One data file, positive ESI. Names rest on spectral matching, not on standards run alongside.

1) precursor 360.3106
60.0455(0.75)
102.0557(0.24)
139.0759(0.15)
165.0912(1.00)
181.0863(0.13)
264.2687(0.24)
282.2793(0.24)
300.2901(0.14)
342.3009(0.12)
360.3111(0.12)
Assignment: Composition C20H42NO4+; not identified further. Estimated probability 1.00. Observed at 10.4 min.
Annotated peaks: m/z 60.0455 C2H6NO+; m/z 102.0557 C4H8NO2+; m/z 139.0759 C8H11O2+; m/z 165.0912 C10H13O2+; m/z 264.2687 C18H34N+ (loss of C2H8O4); m/z 282.2793 C18H36NO+ (loss of C2H6O3); m/z 300.2901 C18H38NO2+ (loss of C2H4O2); m/z 342.3009 C20H40NO3+ (loss of H2O); m/z 360.3111 C20H42NO4+ (precursor)

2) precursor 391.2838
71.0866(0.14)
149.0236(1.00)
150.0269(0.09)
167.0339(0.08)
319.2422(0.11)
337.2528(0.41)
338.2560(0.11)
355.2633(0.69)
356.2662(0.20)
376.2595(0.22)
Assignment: Composition C24H39O4+; not identified further. Likely class: Steroids and steroid derivatives. Estimated probability 1.00. Observed at 10.3 min.
Annotated peaks: m/z 71.0866 C5H11+; m/z 149.0236 C8H5O3+; m/z 167.0339 C8H7O4+; m/z 319.2422 C24H31+ (loss of H8O4); m/z 337.2528 C24H33O+ (loss of 3 H2O); m/z 355.2633 C24H35O2+ (loss of 2 H2O)

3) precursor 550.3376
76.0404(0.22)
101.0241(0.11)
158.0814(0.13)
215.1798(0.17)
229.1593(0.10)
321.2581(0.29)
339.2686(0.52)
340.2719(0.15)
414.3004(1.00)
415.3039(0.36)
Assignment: C30H48NO8+; most likely C30H47NO8 as [M+H]+. No structure assigned. Likely class: Steroids and steroid derivatives. Estimated probability 0.99. Observed at 10.4 min.
Ranked candidates for C30H47NO8 [M+H]+: CC(CCC(=O)NCC(=O)O)C1CCC2C3CCC4CC(OC(=O)CCC(=O)O)CCC4(C)C3CC(O)C12C (in silico) 0.16; something else 0.84
Annotated peaks: m/z 76.0404 C2H6NO2+; m/z 101.0241 C4H5O3+; m/z 158.0814 C7H12NO3+; m/z 215.1798 C16H23+; m/z 229.1593 C16H21O+; m/z 321.2581 C24H33+; m/z 339.2686 C24H35O+; m/z 414.3004 C26H40NO3+

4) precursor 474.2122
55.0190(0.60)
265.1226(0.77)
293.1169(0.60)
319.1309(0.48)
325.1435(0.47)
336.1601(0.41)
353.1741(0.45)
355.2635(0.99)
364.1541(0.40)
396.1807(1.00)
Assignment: C25H32NO8+; most likely C25H31NO8 as [M+H]+. No structure assigned. Estimated probability 0.92. Observed at 10.2 min.
Annotated peaks: m/z 55.0190 C3H3O+; m/z 265.1226 C18H17O2+; m/z 293.1169 C19H17O3+; m/z 325.1435 C20H21O4+; m/z 336.1601 C21H22NO3+; m/z 353.1741 C22H25O4+; m/z 364.1541 C22H22NO4+; m/z 396.1807 C23H26NO5+ (loss of C2H6O3)

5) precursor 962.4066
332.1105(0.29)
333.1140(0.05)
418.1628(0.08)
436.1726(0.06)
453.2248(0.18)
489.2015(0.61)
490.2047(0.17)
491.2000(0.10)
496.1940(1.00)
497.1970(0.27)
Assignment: No confident match or formula. Observed at 10.4 min.

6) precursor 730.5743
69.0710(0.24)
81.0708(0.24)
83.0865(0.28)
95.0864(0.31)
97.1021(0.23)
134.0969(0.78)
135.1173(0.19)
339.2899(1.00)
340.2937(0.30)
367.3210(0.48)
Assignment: Composition C41H81NO7P+; not identified further. Likely class: Glycerophospholipids. Estimated probability 0.99. Observed at 10.4 min.
Annotated peaks: m/z 69.0710 C5H9+; m/z 81.0708 C6H9+; m/z 83.0865 C6H11+; m/z 95.0864 C7H11+; m/z 97.1021 C7H13+; m/z 134.0969 C9H12N+; m/z 135.1173 C10H15+; m/z 339.2899 C21H39O3+; m/z 367.3210 C23H43O3+

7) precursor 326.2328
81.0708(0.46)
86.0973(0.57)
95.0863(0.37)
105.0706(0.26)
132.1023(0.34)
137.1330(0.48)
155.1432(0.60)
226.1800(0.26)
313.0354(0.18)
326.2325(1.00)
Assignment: C18H32NO4+; most likely C18H31NO4 as [M+H]+. No structure assigned. Estimated probability 0.79. Observed at 10.2 min.
Annotated peaks: m/z 81.0708 C6H9+; m/z 86.0973 C5H12N+; m/z 95.0863 C7H11+; m/z 105.0706 C8H9+; m/z 132.1023 C6H14NO2+; m/z 137.1330 C10H17+; m/z 155.1432 C10H19O+; m/z 226.1800 C13H24NO2+; m/z 326.2325 C18H32NO4+ (precursor)

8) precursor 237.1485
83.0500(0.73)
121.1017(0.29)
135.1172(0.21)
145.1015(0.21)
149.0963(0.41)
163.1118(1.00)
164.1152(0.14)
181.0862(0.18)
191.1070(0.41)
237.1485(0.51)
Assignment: Composition C14H21O3+; not identified further. Estimated probability 1.00. Observed at 10.2 min.
Annotated peaks: m/z 83.0500 C5H7O+; m/z 121.1017 C9H13+; m/z 135.1172 C10H15+; m/z 145.1015 C11H13+ (loss of C3H8O3); m/z 149.0963 C10H13O+ (loss of C4H8O2); m/z 163.1118 C11H15O+ (loss of C3H6O2); m/z 181.0862 C10H13O3+ (loss of C4H8); m/z 191.1070 C12H15O2+ (loss of C2H6O); m/z 237.1485 C14H21O3+ (precursor)

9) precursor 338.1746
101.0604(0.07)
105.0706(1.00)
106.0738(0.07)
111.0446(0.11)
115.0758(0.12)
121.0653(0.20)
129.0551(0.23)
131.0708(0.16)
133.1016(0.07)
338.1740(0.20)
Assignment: Composition C21H24NO3+; not identified further. Estimated probability 0.99. Observed at 10.3 min.
Annotated peaks: m/z 101.0604 C5H9O2+; m/z 105.0706 C8H9+; m/z 111.0446 C6H7O2+; m/z 115.0758 C6H11O2+; m/z 121.0653 C8H9O+; m/z 129.0551 C6H9O3+; m/z 131.0708 C6H11O3+; m/z 133.1016 C10H13+; m/z 338.1740 C21H24NO3+ (precursor)

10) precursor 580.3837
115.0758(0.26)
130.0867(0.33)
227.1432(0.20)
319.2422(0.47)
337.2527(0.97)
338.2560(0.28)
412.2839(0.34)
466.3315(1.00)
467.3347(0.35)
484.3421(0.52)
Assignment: C32H54NO8+; most likely C32H53NO8 as [M+H]+. No structure assigned. Likely class: Steroids and steroid derivatives. Estimated probability 0.97. Observed at 10.3 min.
Annotated peaks: m/z 115.0758 C6H11O2+; m/z 130.0867 C6H12NO2+; m/z 227.1432 C16H19O+; m/z 412.2839 C23H40O6+•; m/z 466.3315 C30H44NO3+; m/z 484.3421 C30H46NO4+ (loss of C2H8O4)

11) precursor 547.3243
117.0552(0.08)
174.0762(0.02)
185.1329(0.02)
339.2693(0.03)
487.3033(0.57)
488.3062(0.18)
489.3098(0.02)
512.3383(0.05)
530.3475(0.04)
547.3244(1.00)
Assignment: C29H48NaO8+; most likely C29H48O8 as [M+Na]+. No structure assigned. Likely class: Steroids and steroid derivatives. Estimated probability 0.93. Observed at 10.1 min.
Annotated peaks: m/z 117.0552 C5H9O3+; m/z 339.2693 C24H35O+; m/z 487.3033 C27H44NaO6+ (loss of C2H4O2); m/z 547.3244 C29H48NaO8+ (precursor)

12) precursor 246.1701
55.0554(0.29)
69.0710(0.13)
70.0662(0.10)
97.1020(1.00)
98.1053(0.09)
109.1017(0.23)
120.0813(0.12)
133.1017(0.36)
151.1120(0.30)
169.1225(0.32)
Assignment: Composition C12H24NO4+; not identified further. Estimated probability 0.99. Observed at 10.1 min.
Annotated peaks: m/z 55.0554 C4H7+; m/z 69.0710 C5H9+; m/z 97.1020 C7H13+; m/z 109.1017 C8H13+; m/z 133.1017 C10H13+; m/z 151.1120 C10H15O+ (loss of C2H9NO3); m/z 169.1225 C10H17O2+ (loss of C2H7NO2)

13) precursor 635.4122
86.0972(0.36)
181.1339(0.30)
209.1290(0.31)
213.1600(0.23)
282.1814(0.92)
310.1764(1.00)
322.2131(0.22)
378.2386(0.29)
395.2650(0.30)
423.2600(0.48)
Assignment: C32H55N6O7+; most likely C32H54N6O7 as [M+H]+. No structure assigned. Likely class: Carboxylic acids and derivatives. Estimated probability 0.93. Observed at 10.2 min.
Annotated peaks: m/z 86.0972 C5H12N+; m/z 181.1339 C10H17N2O+; m/z 209.1290 C11H17N2O2+; m/z 213.1600 C11H21N2O2+; m/z 282.1814 C14H24N3O3+; m/z 310.1764 C15H24N3O4+; m/z 322.2131 C17H28N3O3+

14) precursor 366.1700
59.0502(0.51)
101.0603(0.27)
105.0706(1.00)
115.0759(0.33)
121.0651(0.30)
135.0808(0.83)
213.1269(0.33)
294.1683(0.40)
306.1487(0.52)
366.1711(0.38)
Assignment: Composition C22H24NO4+; not identified further. Estimated probability 0.98. Observed at 10.3 min.
Annotated peaks: m/z 59.0502 C3H7O+; m/z 101.0603 C5H9O2+; m/z 105.0706 C8H9+; m/z 115.0759 C6H11O2+; m/z 121.0651 C8H9O+; m/z 135.0808 C9H11O+; m/z 213.1269 C15H17O+; m/z 306.1487 C20H20NO2+ (loss of C2H4O2); m/z 366.1711 C22H24NO4+ (precursor)

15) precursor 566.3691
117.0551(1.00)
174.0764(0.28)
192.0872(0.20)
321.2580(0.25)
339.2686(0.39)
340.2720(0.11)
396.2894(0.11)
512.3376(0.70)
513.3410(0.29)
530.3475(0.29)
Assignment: C31H52NO8+; most likely C31H51NO8 as [M+H]+. No structure assigned. Likely class: Steroids and steroid derivatives. Estimated probability 0.98. Observed at 10.1 min.
Annotated peaks: m/z 117.0551 C5H9O3+; m/z 174.0764 C7H12NO4+; m/z 192.0872 C7H14NO5+; m/z 339.2686 C24H35O+; m/z 396.2894 C23H40O5+•; m/z 512.3376 C31H46NO5+ (loss of 3 H2O); m/z 530.3475 C31H48NO6+ (loss of 2 H2O)

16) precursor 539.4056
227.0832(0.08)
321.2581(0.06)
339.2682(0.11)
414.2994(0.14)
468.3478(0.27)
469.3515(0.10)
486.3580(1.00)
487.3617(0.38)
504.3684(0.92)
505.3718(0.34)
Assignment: C30H55N2O6+; most likely C30H51NO6 as [M+NH4]+. No structure assigned. Likely class: Steroids and steroid derivatives. Estimated probability 0.96. Observed at 10.2 min.
Annotated peaks: m/z 227.0832 C13H11N2O2+; m/z 468.3478 C30H46NO3+ (loss of H9NO3); m/z 486.3580 C30H48NO4+ (loss of 2 H2O + NH3); m/z 504.3684 C30H50NO5+ (loss of H2O + NH3)

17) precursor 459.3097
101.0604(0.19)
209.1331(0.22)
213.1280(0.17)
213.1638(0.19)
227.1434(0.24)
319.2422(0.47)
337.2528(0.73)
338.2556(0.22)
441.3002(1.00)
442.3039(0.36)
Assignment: Composition C28H43O5+; not identified further. Likely class: Steroids and steroid derivatives. Estimated probability 1.00. Observed at 10.3 min.
Annotated peaks: m/z 101.0604 C5H9O2+; m/z 209.1331 C16H17+; m/z 213.1280 C15H17O+; m/z 213.1638 C16H21+; m/z 227.1434 C16H19O+; m/z 337.2528 C24H33O+; m/z 441.3002 C28H41O4+ (loss of H2O)

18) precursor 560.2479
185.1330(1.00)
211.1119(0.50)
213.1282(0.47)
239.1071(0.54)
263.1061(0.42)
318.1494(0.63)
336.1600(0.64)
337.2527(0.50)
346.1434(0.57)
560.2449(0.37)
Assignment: C29H38NO10+; most likely C29H37NO10 as [M+H]+. No structure assigned. Estimated probability 0.93. Observed at 10.2 min.
Annotated peaks: m/z 185.1330 C14H17+; m/z 211.1119 C15H15O+; m/z 213.1282 C15H17O+; m/z 239.1071 C16H15O2+; m/z 263.1061 C18H15O2+; m/z 318.1494 C21H20NO2+; m/z 336.1600 C21H22NO3+; m/z 337.2527 C24H33O+; m/z 346.1434 C19H22O6+•; m/z 560.2449 C29H38NO10+ (precursor)

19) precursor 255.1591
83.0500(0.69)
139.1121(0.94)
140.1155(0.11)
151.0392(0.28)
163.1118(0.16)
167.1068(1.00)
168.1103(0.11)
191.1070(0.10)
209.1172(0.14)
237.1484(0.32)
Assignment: C14H23O4+; most likely C14H22O4 as [M+H]+. No structure assigned. Estimated probability 0.94. Observed at 10.2 min.
Ranked candidates for C14H22O4 [M+H]+: ethyl (E)-6-acetyl-2,5-dimethyl-7-oxooct-3-enoate, CCOC(=O)C(C)C=CC(C)C(C(C)=O)C(C)=O 0.06; ethyl 4-(4,4-dimethyl-2,6-dioxocyclohexyl)butanoate, CCOC(=O)CCCC1C(=O)CC(C)(C)CC1=O 0.04; CCOC(=O)CC1(CCC=O)CC(C)(C)CC1=O 0.03; something else 0.87
Annotated peaks: m/z 83.0500 C5H7O+; m/z 139.1121 C9H15O+; m/z 163.1118 C11H15O+ (loss of C3H8O3); m/z 167.1068 C10H15O2+ (loss of C4H8O2); m/z 191.1070 C12H15O2+ (loss of C2H8O2); m/z 209.1172 C12H17O3+ (loss of C2H6O); m/z 237.1484 C14H21O3+ (loss of H2O)

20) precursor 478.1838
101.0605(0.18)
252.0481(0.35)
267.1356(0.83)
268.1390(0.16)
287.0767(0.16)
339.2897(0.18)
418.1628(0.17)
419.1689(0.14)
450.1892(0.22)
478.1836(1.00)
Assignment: Composition C25H29NNaO7+; not identified further. Another ion of the same compound would help confirm this. Estimated probability 0.91. Observed at 10.4 min.
Annotated peaks: m/z 101.0605 C5H9O2+; m/z 252.0481 C9H11NNaO6+; m/z 267.1356 C16H20NaO2+; m/z 287.0767 C13H14NNaO5+•; m/z 418.1628 C23H25NNaO5+ (loss of C2H4O2); m/z 450.1892 C24H29NNaO6+ (loss of CO); m/z 478.1836 C25H29NNaO7+ (precursor)

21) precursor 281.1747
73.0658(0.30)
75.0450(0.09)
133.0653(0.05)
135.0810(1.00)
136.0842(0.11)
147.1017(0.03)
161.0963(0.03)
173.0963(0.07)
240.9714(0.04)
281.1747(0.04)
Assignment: Composition C16H25O4+; not identified further. Estimated probability 1.00. Observed at 10.3 min.
Annotated peaks: m/z 73.0658 C4H9O+; m/z 75.0450 C3H7O2+; m/z 133.0653 C9H9O+; m/z 135.0810 C9H11O+; m/z 281.1747 C16H25O4+ (precursor)

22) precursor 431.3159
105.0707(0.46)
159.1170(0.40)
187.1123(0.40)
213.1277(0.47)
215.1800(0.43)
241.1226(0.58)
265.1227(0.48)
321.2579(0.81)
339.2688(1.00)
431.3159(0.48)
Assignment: Composition C27H43O4+; not identified further. Likely class: Steroids and steroid derivatives. Estimated probability 0.94. Observed at 10.1 min.
Ranked candidates: COC(=O)CCC(C)C1CCC2C3CCC4CC(OC(C)=O)CCC4(C)C3C=CC12C as [M+H]+ 0.07; CC(CCC(=O)OCC(O)CO)C1CCC2C3CC=C4CC(O)CCC4(C)C3CCC12C as [M+H-H2O]+ (in silico) 0.04; something else 0.89
Annotated peaks: m/z 105.0707 C8H9+; m/z 159.1170 C12H15+; m/z 187.1123 C13H15O+; m/z 213.1277 C15H17O+; m/z 215.1800 C16H23+; m/z 321.2579 C24H33+; m/z 339.2688 C24H35O+ (loss of C3H8O3); m/z 431.3159 C27H43O4+ (precursor)

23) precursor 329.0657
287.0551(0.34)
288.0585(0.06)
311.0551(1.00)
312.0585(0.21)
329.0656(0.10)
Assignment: C17H13O7+; most likely C17H12O7 as [M+H]+. No structure assigned. Estimated probability 0.96. Observed at 10.2 min.
Annotated peaks: m/z 287.0551 C15H11O6+ (loss of C2H2O); m/z 311.0551 C17H11O6+ (loss of H2O); m/z 329.0656 C17H13O7+ (precursor)

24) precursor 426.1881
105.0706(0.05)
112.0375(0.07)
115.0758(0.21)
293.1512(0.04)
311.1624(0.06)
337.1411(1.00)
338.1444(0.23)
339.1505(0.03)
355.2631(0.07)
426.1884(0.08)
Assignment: C22H29NNaO6+; most likely C22H29NO6 as [M+Na]+. No structure assigned. Estimated probability 0.97. Observed at 10.3 min.
Annotated peaks: m/z 105.0706 C8H9+; m/z 112.0375 C3H7NNaO2+; m/z 115.0758 C6H11O2+; m/z 311.1624 C18H24NaO3+; m/z 337.1411 C19H22NaO4+ (loss of C3H7NO2); m/z 426.1884 C22H29NNaO6+ (precursor)

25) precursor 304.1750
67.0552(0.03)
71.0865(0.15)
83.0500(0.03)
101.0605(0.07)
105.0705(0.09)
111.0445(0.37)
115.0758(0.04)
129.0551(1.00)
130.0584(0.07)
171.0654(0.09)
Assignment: C14H26NO6+; most likely C14H22O6 as [M+NH4]+. No structure assigned. Estimated probability 0.93. Observed at 10.3 min.
Annotated peaks: m/z 71.0865 C5H11+; m/z 101.0605 C5H9O2+; m/z 105.0705 C8H9+; m/z 111.0445 C6H7O2+; m/z 115.0758 C6H11O2+; m/z 129.0551 C6H9O3+; m/z 171.0654 C8H11O4+

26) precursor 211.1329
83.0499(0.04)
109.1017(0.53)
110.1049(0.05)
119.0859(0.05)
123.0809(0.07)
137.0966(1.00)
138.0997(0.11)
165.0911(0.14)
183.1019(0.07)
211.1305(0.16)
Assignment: Composition C12H19O3+; not identified further. Estimated probability 1.00. Observed at 10.1 min.
Annotated peaks: m/z 109.1017 C8H13+; m/z 119.0859 C9H11+ (loss of C3H8O3); m/z 123.0809 C8H11O+ (loss of C4H8O2); m/z 137.0966 C9H13O+ (loss of C3H6O2); m/z 165.0911 C10H13O2+ (loss of C2H6O); m/z 183.1019 C10H15O3+ (loss of C2H4)

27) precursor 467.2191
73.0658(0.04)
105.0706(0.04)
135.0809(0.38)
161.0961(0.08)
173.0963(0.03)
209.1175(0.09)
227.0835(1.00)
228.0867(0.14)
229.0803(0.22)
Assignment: Composition C25H36ClO6+; not identified further. Likely class: Benzene and substituted derivatives. Estimated probability 0.96. Observed at 10.3 min.
Annotated peaks: m/z 135.0809 C9H11O+; m/z 161.0961 C11H13O+; m/z 209.1175 C12H17O3+; m/z 227.0835 C12H16ClO2+

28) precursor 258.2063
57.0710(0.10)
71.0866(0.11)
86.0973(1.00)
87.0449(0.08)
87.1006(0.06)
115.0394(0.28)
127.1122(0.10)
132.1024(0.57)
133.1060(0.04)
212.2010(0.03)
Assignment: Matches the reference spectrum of Leu-C8:0. Formula C14H27NO3, ion [M+H]+, structure CCCCCCCC(=O)NC(CC(C)C)C(=O)O. No standard was run, so an isomer is possible. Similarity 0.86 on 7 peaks. Observed at 10.3 min.
Annotated peaks: m/z 57.0710 C4H9+; m/z 86.0973 C5H12N+; m/z 127.1122 C8H15O+; m/z 132.1024 C6H14NO2+; m/z 212.2010 C13H26NO+ (loss of CH2O2)

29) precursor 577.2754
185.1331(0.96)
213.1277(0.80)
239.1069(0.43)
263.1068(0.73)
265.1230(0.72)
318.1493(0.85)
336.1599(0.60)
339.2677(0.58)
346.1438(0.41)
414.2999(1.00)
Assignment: Composition C29H41N2O10+; not identified further. Another ion of the same compound would help confirm this. Estimated probability 0.92. Observed at 10.2 min.
Annotated peaks: m/z 185.1331 C14H17+; m/z 213.1277 C15H17O+; m/z 239.1069 C16H15O2+; m/z 263.1068 C18H15O2+; m/z 265.1230 C18H17O2+; m/z 336.1599 C21H22NO3+; m/z 339.2677 C24H35O+; m/z 346.1438 C19H22O6+•; m/z 414.2999 C26H40NO3+

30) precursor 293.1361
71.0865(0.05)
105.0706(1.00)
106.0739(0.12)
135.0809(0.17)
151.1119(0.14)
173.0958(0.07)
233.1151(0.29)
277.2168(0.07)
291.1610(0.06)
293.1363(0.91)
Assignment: C14H22NaO5+; most likely C14H22O5 as [M+Na]+. No structure assigned. Estimated probability 0.91. Observed at 10.1 min.
Annotated peaks: m/z 71.0865 C5H11+; m/z 105.0706 C8H9+; m/z 135.0809 C9H11O+; m/z 151.1119 C10H15O+; m/z 173.0958 C12H13O+; m/z 233.1151 C12H18NaO3+ (loss of C2H4O2); m/z 293.1363 C14H22NaO5+ (precursor)

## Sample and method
Organism: Fusarium fujikuroi
MS platform: Q Exactive
Material: culture extract
Medium: low-nitrogen ICI medium (6 mM NH4NO3)
Treatment: unconditioned medium control
Dataset: Fusarium
